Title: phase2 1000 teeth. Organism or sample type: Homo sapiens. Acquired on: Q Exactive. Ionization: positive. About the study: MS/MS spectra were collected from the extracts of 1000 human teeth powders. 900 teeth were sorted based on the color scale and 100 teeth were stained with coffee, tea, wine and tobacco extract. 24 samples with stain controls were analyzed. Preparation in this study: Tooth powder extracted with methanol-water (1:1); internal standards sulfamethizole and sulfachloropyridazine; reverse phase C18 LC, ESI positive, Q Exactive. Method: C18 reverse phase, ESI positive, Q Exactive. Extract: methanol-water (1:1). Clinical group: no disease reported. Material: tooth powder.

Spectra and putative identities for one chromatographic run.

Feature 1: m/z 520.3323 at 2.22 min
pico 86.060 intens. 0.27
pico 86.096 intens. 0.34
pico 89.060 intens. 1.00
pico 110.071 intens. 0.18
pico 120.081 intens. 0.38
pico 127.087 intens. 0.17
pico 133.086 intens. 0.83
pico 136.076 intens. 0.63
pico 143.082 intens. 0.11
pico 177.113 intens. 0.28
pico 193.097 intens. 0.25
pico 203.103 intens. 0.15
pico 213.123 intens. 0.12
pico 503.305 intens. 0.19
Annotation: Ion formula C22H50NO12+; adduct and structure open. Likely class: Organooxygen compounds.
Peak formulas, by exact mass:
  503.305 = C22H47O12+ (NH3 lost)
  177.113 = C8H17O4+
  133.086 = C6H13O3+
  89.060 = C4H9O2+

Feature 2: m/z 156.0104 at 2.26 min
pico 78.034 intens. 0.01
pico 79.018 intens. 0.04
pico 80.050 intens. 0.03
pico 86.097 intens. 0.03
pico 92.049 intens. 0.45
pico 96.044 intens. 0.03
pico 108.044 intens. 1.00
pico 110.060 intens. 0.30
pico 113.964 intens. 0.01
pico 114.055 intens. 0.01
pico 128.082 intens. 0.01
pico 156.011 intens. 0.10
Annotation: Best structure, with high confidence: Sulfanilic acid, Nc1ccc(S(=O)(=O)O)cc1 (C6H7NO3S, [M+H-H2O]+). Likely class: Benzene and substituted derivatives.
Candidates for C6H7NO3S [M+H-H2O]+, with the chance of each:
  Sulfanilic acid, Nc1ccc(S(=O)(=O)O)cc1, p=0.96
  something else, p=0.04
Peak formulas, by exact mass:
  156.011 = precursor
  108.044 = C6H6NO+ (OS lost)
  92.049 = C6H6N+ (piece *c1ccc(N)cc1)

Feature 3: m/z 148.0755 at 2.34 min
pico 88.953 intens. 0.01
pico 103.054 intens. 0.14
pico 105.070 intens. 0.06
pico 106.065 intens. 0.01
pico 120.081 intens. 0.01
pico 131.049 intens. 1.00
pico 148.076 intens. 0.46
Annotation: Ion formula C9H10NO+; adduct and structure open. Likely class: Cinnamic acids and derivatives.
Peak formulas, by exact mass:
  148.076 = precursor
  131.049 = C9H7O+ (NH3 lost)
  105.070 = C8H9+ (HNCO lost)
  103.054 = C8H7+ (CH3NO lost)

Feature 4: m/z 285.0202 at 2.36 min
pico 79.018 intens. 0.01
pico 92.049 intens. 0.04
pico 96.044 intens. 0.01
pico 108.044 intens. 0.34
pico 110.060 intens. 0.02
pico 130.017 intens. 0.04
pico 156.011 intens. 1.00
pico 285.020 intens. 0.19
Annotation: Level 2: Sulfachloropyridazine | C10H9ClN4O2S | [M+H]+ | Nc1ccc(S(=O)(=O)Nc2ccc(Cl)nn2)cc1. Compound class: Benzene and substituted derivatives.
Peak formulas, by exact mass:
  285.020 = precursor
  156.011 = C6H6NO2S+ (piece *S(=O)(=O)c1ccc(N)cc1)
  130.017 = C4H5ClN3+ (piece *Nc1ccc(Cl)nn1)
  110.060 = C6H8NO+
  108.044 = C6H6NO+
  92.049 = C6H6N+ (piece *c1ccc(N)cc1)

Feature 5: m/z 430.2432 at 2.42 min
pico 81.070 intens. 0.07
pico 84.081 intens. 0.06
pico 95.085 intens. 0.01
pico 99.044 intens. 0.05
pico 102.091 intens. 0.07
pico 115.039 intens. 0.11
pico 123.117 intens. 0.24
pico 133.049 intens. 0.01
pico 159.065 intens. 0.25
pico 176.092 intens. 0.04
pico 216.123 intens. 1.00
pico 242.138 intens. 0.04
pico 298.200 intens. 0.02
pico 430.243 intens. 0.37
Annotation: Ion formula C21H36NO8+; adduct and structure open. Likely class: Carboxylic acids and derivatives.
Peak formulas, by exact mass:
  430.243 = precursor
  242.138 = C12H20NO4+
  216.123 = C10H18NO4+
  176.092 = C7H14NO4+
  159.065 = C7H11O4+
  123.117 = C9H15+
  115.039 = C5H7O3+
  102.091 = C5H12NO+
  99.044 = C5H7O2+
  84.081 = C5H10N+
  81.070 = C6H9+

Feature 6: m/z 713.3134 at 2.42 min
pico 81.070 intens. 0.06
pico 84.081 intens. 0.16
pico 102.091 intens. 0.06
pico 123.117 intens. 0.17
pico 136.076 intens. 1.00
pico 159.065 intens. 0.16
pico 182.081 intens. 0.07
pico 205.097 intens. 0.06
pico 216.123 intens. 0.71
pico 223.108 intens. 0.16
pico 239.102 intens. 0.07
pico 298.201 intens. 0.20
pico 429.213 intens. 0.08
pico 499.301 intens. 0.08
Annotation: Likely formula C34H44N6O11 ([M+H]+, ion C34H45N6O11+). Likely class: Polypeptides.
Candidates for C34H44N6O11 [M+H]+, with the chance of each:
  CC(C)CC(NC(=O)C1CCC(=O)N1)C(=O)NC(CO)C(=O)NC(Cc1ccc(O)cc1)C(=O)NCC(=O)NC(Cc1ccc(O)cc1)C(=O)O (in silico), p=0.14
  CCC(C)C(NC(=O)C1CCC(=O)N1)C(=O)NC(CO)C(=O)NC(Cc1ccc(O)cc1)C(=O)NCC(=O)NC(Cc1ccc(O)cc1)C(=O)O (in silico), p=0.04
  something else, p=0.82
Peak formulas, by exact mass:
  298.201 = C16H28NO4+
  239.102 = C11H15N2O4+
  223.108 = C11H15N2O3+
  216.123 = C10H18NO4+
  205.097 = C11H13N2O2+
  182.081 = C9H12NO3+
  159.065 = C7H11O4+
  136.076 = C8H10NO+
  123.117 = C9H15+
  102.091 = C5H12NO+
  84.081 = C5H10N+
  81.070 = C6H9+

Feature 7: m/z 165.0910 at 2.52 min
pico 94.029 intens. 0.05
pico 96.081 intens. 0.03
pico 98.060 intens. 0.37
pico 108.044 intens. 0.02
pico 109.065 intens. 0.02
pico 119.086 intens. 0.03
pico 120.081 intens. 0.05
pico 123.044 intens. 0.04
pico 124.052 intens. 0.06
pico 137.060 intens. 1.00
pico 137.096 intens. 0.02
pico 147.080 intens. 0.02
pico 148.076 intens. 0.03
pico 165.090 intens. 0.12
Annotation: Ion formula C10H13O2+; adduct and structure open.
Candidates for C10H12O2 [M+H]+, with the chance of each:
  2-methyl-5-prop-2-enylbenzene-1,4-diol, C=CCc1cc(O)c(C)cc1O, p=0.24
  Thymoquinone, CC1=CC(=O)C(C(C)C)=CC1=O, p=0.07
  2-Allyl-4-methoxyphenol, C=CCc1cc(OC)ccc1O, p=0.03
  something else, p=0.66
Peak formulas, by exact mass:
  165.090 = precursor
  137.060 = C8H9O2+ (C2H4 lost)

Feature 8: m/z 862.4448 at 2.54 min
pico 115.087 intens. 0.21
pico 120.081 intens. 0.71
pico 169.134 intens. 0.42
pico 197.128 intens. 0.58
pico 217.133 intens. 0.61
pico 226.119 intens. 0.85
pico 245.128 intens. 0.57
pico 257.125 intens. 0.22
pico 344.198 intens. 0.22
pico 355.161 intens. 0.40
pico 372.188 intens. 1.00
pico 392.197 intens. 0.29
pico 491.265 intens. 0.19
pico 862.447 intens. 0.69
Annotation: Likely formula C43H59N9O10 ([M+H]+, ion C43H60N9O10+).
Candidates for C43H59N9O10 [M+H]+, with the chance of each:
  CC(C)C(N)C(=O)N1CCCC1C(=O)NC(Cc1ccccc1)C(=O)NC(Cc1ccccc1)C(=O)N1CCCC1C(=O)NC(CCC(N)=O)C(=O)NC(CCC(N)=O)C(=O)O (in silico), p=0.21
  something else, p=0.79
Peak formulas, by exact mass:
  862.447 = precursor
  245.128 = C14H17N2O2+
  226.119 = C10H16N3O3+
  217.133 = C13H17N2O+
  197.128 = C10H17N2O2+
  169.134 = C9H17N2O+
  120.081 = C8H10N+
  115.087 = C5H11N2O+

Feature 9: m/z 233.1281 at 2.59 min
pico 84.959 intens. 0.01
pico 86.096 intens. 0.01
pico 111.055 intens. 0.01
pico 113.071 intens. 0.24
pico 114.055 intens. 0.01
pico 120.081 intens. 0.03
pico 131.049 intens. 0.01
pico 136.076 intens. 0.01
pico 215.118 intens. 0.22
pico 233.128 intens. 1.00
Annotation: Likely formula C13H16N2O2 ([M+H]+, ion C13H17N2O2+).
Peak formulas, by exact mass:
  233.128 = precursor
  215.118 = C13H15N2O+ (H2O lost)
  120.081 = C8H10N+
  113.071 = C5H9N2O+

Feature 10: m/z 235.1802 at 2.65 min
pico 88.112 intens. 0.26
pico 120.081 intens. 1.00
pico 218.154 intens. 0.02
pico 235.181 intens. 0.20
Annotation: Likely formula C14H22N2O ([M+H]+, ion C14H23N2O+).
Peak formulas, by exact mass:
  235.181 = precursor
  120.081 = C8H10N+
  88.112 = C5H14N+

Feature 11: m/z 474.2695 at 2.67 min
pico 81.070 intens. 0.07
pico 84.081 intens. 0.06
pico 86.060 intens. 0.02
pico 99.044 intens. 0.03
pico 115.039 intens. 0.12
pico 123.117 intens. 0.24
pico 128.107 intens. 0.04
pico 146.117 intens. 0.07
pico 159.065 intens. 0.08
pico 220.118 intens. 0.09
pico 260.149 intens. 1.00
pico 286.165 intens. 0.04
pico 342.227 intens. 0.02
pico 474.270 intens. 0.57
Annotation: Likely formula C23H39NO9 ([M+H]+, ion C23H40NO9+). Likely class: Carboxylic acids and derivatives.
Candidates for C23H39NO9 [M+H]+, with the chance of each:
  COC(=O)CCC(=O)OCCOCCN1C(C)(C)CC(OC(=O)CCC(=O)OC)CC1(C)C (in silico), p=0.22
  something else, p=0.78
Peak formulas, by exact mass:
  474.270 = precursor
  286.165 = C14H24NO5+
  260.149 = C12H22NO5+
  220.118 = C9H18NO5+
  159.065 = C7H11O4+
  146.117 = C7H16NO2+
  128.107 = C7H14NO+
  123.117 = C9H15+
  115.039 = C5H7O3+
  84.081 = C5H10N+
  81.070 = C6H9+

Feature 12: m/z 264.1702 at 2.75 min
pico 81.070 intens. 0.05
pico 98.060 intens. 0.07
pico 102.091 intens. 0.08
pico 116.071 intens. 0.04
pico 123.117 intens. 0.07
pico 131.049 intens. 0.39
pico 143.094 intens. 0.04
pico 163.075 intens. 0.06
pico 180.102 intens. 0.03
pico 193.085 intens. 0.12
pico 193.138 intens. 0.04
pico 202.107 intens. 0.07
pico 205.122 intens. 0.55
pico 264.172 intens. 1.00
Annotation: Formula only (level 4): ion C14H22N3O2+; adduct uncertain.
Peak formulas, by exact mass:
  264.172 = precursor
  205.122 = C13H17O2+ (CH5N3 lost)
  193.085 = C9H11N3O2+•
  180.102 = C10H14NO2+ (C4H8N2 lost)
  163.075 = C10H11O2+
  131.049 = C9H7O+
  123.117 = C9H15+
  116.071 = C5H10NO2+
  102.091 = C5H12NO+
  98.060 = C5H8NO+
  81.070 = C6H9+

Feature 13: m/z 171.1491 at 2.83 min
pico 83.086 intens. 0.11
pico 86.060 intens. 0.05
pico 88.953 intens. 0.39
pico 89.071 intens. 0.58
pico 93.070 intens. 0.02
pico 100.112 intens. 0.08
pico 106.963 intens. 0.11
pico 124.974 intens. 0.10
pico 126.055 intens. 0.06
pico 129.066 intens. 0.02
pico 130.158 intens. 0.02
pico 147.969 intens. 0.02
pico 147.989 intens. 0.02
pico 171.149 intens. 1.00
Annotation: Likely formula C9H18N2O ([M+H]+, ion C9H19N2O+).
Candidates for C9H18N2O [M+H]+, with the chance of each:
  2-amino-N-cyclohexylpropanamide, CC(N)C(=O)NC1CCCCC1, p=0.14
  1-Cyclohexyl-3-ethylurea, CCNC(=O)NC1CCCCC1, p=0.06
  something else, p=0.80
Peak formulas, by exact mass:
  171.149 = precursor
  100.112 = C6H14N+ (C3H5NO lost)
  89.071 = C3H9N2O+ (C6H10 lost)
  86.060 = C4H8NO+ (C5H11N lost)
  83.086 = C6H11+ (C3H8N2O lost)

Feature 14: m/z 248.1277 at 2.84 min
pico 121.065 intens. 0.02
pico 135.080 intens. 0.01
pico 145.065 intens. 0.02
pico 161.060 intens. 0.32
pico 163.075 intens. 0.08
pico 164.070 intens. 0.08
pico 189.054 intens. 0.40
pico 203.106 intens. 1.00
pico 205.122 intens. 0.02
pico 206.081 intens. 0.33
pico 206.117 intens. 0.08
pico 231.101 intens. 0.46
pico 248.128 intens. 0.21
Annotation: Ion formula C14H18NO3+; adduct and structure open.
Peak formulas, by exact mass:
  248.128 = precursor
  231.101 = C14H15O3+ (NH3 lost)
  206.117 = C12H16NO2+ (C2H2O lost)
  206.081 = C11H12NO3+ (C3H6 lost)
  203.106 = C13H15O2+ (CH3NO lost)
  189.054 = C11H9O3+ (C3H9N lost)
  164.070 = C9H10NO2+ (C5H8O lost)
  163.075 = C10H11O2+ (C4H7NO lost)
  161.060 = C10H9O2+ (C4H9NO lost)

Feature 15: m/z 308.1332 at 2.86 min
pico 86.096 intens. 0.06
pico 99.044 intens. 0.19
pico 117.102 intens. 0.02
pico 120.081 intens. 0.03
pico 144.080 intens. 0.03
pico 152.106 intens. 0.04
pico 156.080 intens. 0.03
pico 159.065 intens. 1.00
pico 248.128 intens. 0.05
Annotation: Ion formula C12H22NO8+; adduct and structure open.
Peak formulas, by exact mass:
  159.065 = C7H11O4+
  99.044 = C5H7O2+

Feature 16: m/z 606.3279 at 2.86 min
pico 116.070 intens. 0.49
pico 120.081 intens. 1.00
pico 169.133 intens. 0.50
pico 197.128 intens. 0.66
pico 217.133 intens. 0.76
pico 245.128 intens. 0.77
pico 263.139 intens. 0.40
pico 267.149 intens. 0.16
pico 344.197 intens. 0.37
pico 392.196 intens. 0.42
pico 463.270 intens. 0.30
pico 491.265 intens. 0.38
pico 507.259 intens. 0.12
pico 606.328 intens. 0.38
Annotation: Likely formula C33H43N5O6 ([M+H]+, ion C33H44N5O6+).
Candidates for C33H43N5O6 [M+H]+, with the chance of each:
  CC(C)C(N)C(=O)N1CCCC1C(=O)NC(Cc1ccccc1)C(=O)NC(Cc1ccccc1)C(=O)N1CCCC1C(=O)O (in silico), p=0.22
  something else, p=0.78
Peak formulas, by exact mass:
  606.328 = precursor
  507.259 = C28H35N4O5+ (C5H9NO lost)
  491.265 = C28H35N4O4+
  463.270 = C27H35N4O3+
  392.196 = C23H26N3O3+
  344.197 = C19H26N3O3+
  267.149 = C17H19N2O+
  263.139 = C14H19N2O3+
  245.128 = C14H17N2O2+
  217.133 = C13H17N2O+
  197.128 = C10H17N2O2+
  169.133 = C9H17N2O+
  120.081 = C8H10N+
  116.070 = C5H10NO2+

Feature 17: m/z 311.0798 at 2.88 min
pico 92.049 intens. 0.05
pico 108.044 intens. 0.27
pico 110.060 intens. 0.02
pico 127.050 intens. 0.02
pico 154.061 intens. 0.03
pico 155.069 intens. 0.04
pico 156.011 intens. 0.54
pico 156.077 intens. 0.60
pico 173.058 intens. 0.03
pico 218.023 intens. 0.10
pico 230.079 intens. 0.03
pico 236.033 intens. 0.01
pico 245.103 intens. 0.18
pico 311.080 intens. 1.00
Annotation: Neutral formula C12H14N4O4S ([M+H]+); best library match Sulfadimethoxine, SMILES COc1cc(NS(=O)(=O)c2ccc(N)cc2)nc(OC)n1. (Benzenoids / Benzene and substituted derivatives).
Peak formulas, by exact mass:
  311.080 = precursor
  245.103 = C12H13N4O2+ (H2O2S lost)
  218.023 = C6H8N3O4S+ (piece *S(=O)(=O)Nc1cc(OC)nc(OC)n1)
  156.077 = C6H10N3O2+ (piece *Nc1cc(OC)nc(OC)n1)
  156.011 = C6H6NO2S+ (piece *S(=O)(=O)c1ccc(N)cc1)
  154.061 = C6H8N3O2+ (piece *Nc1cc(OC)nc(OC)n1)
  127.050 = C5H7N2O2+
  110.060 = C6H8NO+
  108.044 = C6H6NO+
  92.049 = C6H6N+ (piece *c1ccc(N)cc1)

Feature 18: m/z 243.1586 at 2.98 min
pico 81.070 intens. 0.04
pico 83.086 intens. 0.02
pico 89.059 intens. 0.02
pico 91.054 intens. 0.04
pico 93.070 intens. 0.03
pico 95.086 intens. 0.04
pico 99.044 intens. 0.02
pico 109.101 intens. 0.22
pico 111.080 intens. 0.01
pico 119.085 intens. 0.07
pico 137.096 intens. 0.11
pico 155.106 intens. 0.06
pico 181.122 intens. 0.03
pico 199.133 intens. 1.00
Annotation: Ion formula C13H23O4+; adduct and structure open.
Peak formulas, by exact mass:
  199.133 = C11H19O3+ (C2H4O lost)
  155.106 = C9H15O2+ (C4H8O2 lost)
  137.096 = C9H13O+
  119.085 = C9H11+
  109.101 = C8H13+
  91.054 = C7H7+

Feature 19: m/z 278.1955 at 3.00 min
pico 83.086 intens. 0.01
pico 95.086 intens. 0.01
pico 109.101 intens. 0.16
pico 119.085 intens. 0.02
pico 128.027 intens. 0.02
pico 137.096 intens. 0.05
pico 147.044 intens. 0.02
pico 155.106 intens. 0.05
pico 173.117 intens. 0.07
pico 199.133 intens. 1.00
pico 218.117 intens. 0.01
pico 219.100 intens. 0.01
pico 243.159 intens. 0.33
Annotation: Ion formula C13H28NO5+; adduct and structure open. Likely class: Fatty Acyls.
Peak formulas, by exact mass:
  243.159 = C13H23O4+ (H2O + NH3 lost)
  199.133 = C11H19O3+ (C2H9NO2 lost)
  173.117 = C9H17O3+
  137.096 = C9H13O+
  109.101 = C8H13+

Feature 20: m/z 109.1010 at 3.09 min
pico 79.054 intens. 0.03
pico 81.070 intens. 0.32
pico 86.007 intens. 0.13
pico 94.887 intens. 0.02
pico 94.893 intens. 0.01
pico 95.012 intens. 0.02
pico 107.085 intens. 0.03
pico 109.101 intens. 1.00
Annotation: Ion formula C8H13+; adduct and structure open.
Candidates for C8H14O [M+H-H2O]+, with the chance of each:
  bicyclo[4.2.0]octan-1-ol, OC12CCCCC1CC2, p=0.07
  1-prop-1-enylcyclopentan-1-ol, CC=CC1(O)CCCC1, p=0.03
  something else, p=0.90
Peak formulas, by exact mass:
  109.101 = precursor
  81.070 = C6H9+ (C2H4 lost)
  79.054 = C6H7+ (C2H6 lost)

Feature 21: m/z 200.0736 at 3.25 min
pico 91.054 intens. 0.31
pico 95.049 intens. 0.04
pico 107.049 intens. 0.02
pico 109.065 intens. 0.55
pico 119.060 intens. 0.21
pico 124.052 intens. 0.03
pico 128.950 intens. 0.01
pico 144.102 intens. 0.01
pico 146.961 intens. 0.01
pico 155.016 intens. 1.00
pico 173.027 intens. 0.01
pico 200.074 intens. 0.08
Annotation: Ion formula C9H14NO2S+; adduct and structure open. Likely class: Benzene and substituted derivatives.
Peak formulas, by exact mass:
  200.074 = precursor
  155.016 = C7H7O2S+ (C2H7N lost)
  109.065 = C7H9O+ (C2H5NOS lost)
  91.054 = C7H7+

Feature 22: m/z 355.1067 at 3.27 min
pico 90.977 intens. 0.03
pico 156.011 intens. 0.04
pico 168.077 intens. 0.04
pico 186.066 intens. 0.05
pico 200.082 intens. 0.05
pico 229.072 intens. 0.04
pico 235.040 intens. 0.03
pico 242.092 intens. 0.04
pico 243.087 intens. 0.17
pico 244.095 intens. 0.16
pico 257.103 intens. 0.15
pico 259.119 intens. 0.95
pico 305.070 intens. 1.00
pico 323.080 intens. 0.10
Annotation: Likely formula C14H18N4O5S ([M+H]+, ion C14H19N4O5S+).
Peak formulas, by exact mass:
  323.080 = C13H15N4O4S+ (CH4O lost)
  305.070 = C13H13N4O3S+ (CH6O2 lost)
  259.119 = C13H15N4O2+ (CH4O3S lost)
  257.103 = C13H13N4O2+ (CH6O3S lost)
  244.095 = C12H12N4O2+•
  243.087 = C12H11N4O2+
  242.092 = C13H12N3O2+
  200.082 = C11H10N3O+
  186.066 = C10H8N3O+
  168.077 = C7H10N3O2+

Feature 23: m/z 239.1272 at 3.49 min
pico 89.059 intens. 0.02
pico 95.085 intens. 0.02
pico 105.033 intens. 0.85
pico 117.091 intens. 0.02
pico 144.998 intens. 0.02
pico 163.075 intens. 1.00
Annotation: Likely formula C13H18O4 ([M+H]+, ion C13H19O4+).
Peak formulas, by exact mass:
  163.075 = C10H11O2+ (C3H8O2 lost)
  105.033 = C7H5O+

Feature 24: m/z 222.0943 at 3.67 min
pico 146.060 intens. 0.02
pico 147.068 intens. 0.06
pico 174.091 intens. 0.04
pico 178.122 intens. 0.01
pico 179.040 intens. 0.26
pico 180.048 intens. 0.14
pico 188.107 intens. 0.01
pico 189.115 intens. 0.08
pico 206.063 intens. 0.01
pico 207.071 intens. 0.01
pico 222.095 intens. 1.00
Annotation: Likely formula C12H15NOS ([M+H]+, ion C12H16NOS+).
Peak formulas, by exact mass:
  222.095 = precursor
  189.115 = C12H15NO+•
  180.048 = C9H10NOS+ (C3H6 lost)
  179.040 = C9H9NOS+•
  174.091 = C11H12NO+ (CH4S lost)
  147.068 = C9H9NO+•
  146.060 = C9H8NO+ (C3H8S lost)

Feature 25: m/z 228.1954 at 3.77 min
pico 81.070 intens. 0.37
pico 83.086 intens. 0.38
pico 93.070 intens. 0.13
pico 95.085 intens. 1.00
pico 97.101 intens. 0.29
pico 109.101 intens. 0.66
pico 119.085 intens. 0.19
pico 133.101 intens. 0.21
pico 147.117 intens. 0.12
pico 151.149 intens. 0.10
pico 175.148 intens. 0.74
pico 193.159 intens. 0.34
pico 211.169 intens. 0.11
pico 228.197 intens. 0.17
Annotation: Ion formula C13H26NO2+; adduct and structure open. Likely class: Fatty Acyls.
Peak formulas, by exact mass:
  228.197 = precursor
  211.169 = C13H23O2+ (NH3 lost)
  193.159 = C13H21O+ (H2O + NH3 lost)
  175.148 = C13H19+ (2 H2O + NH3 lost)
  151.149 = C11H19+ (C2H7NO2 lost)
  147.117 = C11H15+ (C2H11NO2 lost)
  133.101 = C10H13+ (C3H13NO2 lost)
  119.085 = C9H11+
  109.101 = C8H13+
  97.101 = C7H13+
  95.085 = C7H11+
  93.070 = C7H9+
  83.086 = C6H11+
  81.070 = C6H9+

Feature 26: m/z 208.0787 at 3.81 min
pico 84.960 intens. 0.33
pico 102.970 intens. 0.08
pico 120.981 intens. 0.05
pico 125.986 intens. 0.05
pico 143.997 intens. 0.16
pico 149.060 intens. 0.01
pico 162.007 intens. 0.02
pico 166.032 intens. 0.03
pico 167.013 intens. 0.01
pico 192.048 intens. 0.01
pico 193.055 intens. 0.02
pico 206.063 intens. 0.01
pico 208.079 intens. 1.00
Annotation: Not annotated.

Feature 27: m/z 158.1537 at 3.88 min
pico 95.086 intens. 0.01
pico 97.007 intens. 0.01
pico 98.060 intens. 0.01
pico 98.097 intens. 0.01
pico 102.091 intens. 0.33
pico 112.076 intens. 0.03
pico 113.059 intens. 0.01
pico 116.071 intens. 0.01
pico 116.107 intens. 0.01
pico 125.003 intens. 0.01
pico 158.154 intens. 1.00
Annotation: Likely formula C9H19NO ([M+H]+, ion C9H20NO+).
Peak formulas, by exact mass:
  158.154 = precursor
  102.091 = C5H12NO+ (C4H8 lost)

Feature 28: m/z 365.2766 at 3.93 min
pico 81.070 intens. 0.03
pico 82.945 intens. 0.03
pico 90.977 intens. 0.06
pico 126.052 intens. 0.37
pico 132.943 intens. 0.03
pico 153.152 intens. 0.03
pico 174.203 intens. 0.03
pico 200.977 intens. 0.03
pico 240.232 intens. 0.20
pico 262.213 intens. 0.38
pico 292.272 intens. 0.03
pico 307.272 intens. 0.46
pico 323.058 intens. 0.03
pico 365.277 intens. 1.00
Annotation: [M+Na]+ of C19H38N2O3: Lauramidopropyl betaine, CCCCCCCCCCCC(=O)NCCC[N+](C)(C)CC(=O)[O-], or an isomer much like it. Likely class: Carboxylic acids and derivatives.
Candidates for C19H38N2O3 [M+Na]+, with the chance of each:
  Lauramidopropyl betaine, CCCCCCCCCCCC(=O)NCCC[N+](C)(C)CC(=O)[O-], p=0.93
  something else, p=0.07
Peak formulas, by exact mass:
  365.277 = precursor
  307.272 = C17H36N2NaO+ (C2H2O2 lost)
  262.213 = C15H29NNaO+
  240.232 = C15H30NO+
  126.052 = C4H9NNaO2+
  81.070 = C6H9+

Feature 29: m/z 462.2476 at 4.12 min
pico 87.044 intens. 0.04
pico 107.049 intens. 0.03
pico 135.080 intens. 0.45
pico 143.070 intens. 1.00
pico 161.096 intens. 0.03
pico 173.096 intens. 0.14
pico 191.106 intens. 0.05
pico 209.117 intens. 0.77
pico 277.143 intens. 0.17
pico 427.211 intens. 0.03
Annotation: Ion formula C25H36NO7+; adduct and structure open. Likely class: Benzene and substituted derivatives.
Peak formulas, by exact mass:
  277.143 = C16H21O4+
  209.117 = C12H17O3+
  191.106 = C12H15O2+
  173.096 = C12H13O+
  143.070 = C7H11O3+
  135.080 = C9H11O+
  87.044 = C4H7O2+

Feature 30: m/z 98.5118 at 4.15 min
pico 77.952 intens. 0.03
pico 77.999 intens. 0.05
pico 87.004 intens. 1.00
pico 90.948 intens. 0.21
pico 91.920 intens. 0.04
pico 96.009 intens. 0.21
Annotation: No confident match or formula.
